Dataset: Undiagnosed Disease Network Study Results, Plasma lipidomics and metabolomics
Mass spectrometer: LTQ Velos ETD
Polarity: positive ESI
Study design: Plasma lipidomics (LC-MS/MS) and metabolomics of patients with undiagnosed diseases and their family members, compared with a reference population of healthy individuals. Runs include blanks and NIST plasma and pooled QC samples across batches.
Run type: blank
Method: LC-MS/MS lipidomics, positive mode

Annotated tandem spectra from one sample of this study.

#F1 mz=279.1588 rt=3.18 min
260.8629:10 227.9418:2 211.8726:2 170.1678:2 149.0233:100[C8H5O3+] 120.8323:2 109.1010:2
Result: Ion C16H23O4+, likely [M+H]+ of C16H22O4; structure open. Class: Benzene and substituted derivatives.
Structure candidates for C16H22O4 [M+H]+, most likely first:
  Dibutyl phthalate, CCCCOC(=O)c1ccccc1C(=O)OCCCC: 29%
  Diisobutyl phthalate, CC(C)COC(=O)c1ccccc1C(=O)OCC(C)C: 7%
  Octyl hydrogen phthalate, CCCCCCCCOC(=O)c1ccccc1C(=O)O: 6%
  not listed: 58%

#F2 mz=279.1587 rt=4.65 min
279.1562:2[C16H23O4+ precursor] 260.8630:2 255.2740:1 235.8028:1 193.8381:1 149.0233:100[C8H5O3+] 147.9994:1 92.0141:1
Result: Ion C16H23O4+, likely [M+H]+ of C16H22O4; structure open. Class: Benzene and substituted derivatives.
Structure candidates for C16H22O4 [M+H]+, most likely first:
  Diisobutyl phthalate, CC(C)COC(=O)c1ccccc1C(=O)OCC(C)C: 24%
  Octyl hydrogen phthalate, CCCCCCCCOC(=O)c1ccccc1C(=O)O: 7%
  Dibutyl phthalate, CCCCOC(=O)c1ccccc1C(=O)OCCCC: 6%
  not listed: 63%

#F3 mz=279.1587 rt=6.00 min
275.0881:2 271.8981:2 260.8619:3 203.1817:2 158.9121:2 149.0232:100[C8H5O3+] 123.1176:2 116.9799:2 101.1313:2 98.0660:1
Result: Ion C16H23O4+, likely [M+H]+ of C16H22O4; structure open. Class: Benzene and substituted derivatives.
Structure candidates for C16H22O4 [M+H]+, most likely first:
  Dibutyl phthalate, CCCCOC(=O)c1ccccc1C(=O)OCCCC: 29%
  Diisobutyl phthalate, CC(C)COC(=O)c1ccccc1C(=O)OCC(C)C: 7%
  Octyl hydrogen phthalate, CCCCCCCCOC(=O)c1ccccc1C(=O)O: 6%
  not listed: 58%

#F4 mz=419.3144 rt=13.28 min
419.3129:30[C26H43O4+ precursor] 401.3017:4 377.2146:2 345.1548:2 290.3557:2 273.9303:2 271.1157:4 211.0931:4 197.0780:5 167.0346:3 149.0233:100[C8H5O3+] 148.9920:2 137.0567:5 123.0416:7
Result: Ion C26H43O4+, likely [M+H]+ of C26H42O4; structure open. Class: Benzene and substituted derivatives.
Structure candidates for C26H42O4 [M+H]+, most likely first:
  Diisononyl phthalate, CC(C)CCCCCCOC(=O)c1ccccc1C(=O)OCCCCCCC(C)C: 18%
  Octyl decyl phthalate, CCCCCCCCCCOC(=O)c1ccccc1C(=O)OCCCCCCCC: 5%
  2-(16-methylheptadecoxycarbonyl)benzoic acid, CC(C)CCCCCCCCCCCCCCCOC(=O)c1ccccc1C(=O)O: 4%
  2-octadecoxycarbonylbenzoic acid, CCCCCCCCCCCCCCCCCCOC(=O)c1ccccc1C(=O)O: 4%
  Dinonyl phthalate, CCCCCCCCCOC(=O)c1ccccc1C(=O)OCCCCCCCCC: 4%
  not listed: 65%

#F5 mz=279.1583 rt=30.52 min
279.1567:4[C16H23O4+ precursor] 264.8787:1 261.2162:1 182.2198:1 149.0232:100[C8H5O3+] 133.0163:1 91.9128:1
Result: Ion C16H23O4+, likely [M+H]+ of C16H22O4; structure open. Class: Benzene and substituted derivatives.
Structure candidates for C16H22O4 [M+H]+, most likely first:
  Octyl hydrogen phthalate, CCCCCCCCOC(=O)c1ccccc1C(=O)O: 22%
  Diisobutyl phthalate, CC(C)COC(=O)c1ccccc1C(=O)OCC(C)C: 6%
  Dibutyl phthalate, CCCCOC(=O)c1ccccc1C(=O)OCCCC: 6%
  not listed: 66%

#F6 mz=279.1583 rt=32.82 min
279.1563:4[C16H23O4+ precursor] 228.1745:1 168.9248:1 155.0469:1 149.0232:100[C8H5O3+] 144.0237:1 91.0010:1
Result: Ion C16H23O4+, likely [M+H]+ of C16H22O4; structure open. Class: Benzene and substituted derivatives.
Structure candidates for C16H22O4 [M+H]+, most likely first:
  Octyl hydrogen phthalate, CCCCCCCCOC(=O)c1ccccc1C(=O)O: 20%
  Diisobutyl phthalate, CC(C)COC(=O)c1ccccc1C(=O)OCC(C)C: 6%
  Dibutyl phthalate, CCCCOC(=O)c1ccccc1C(=O)OCCCC: 6%
  not listed: 68%
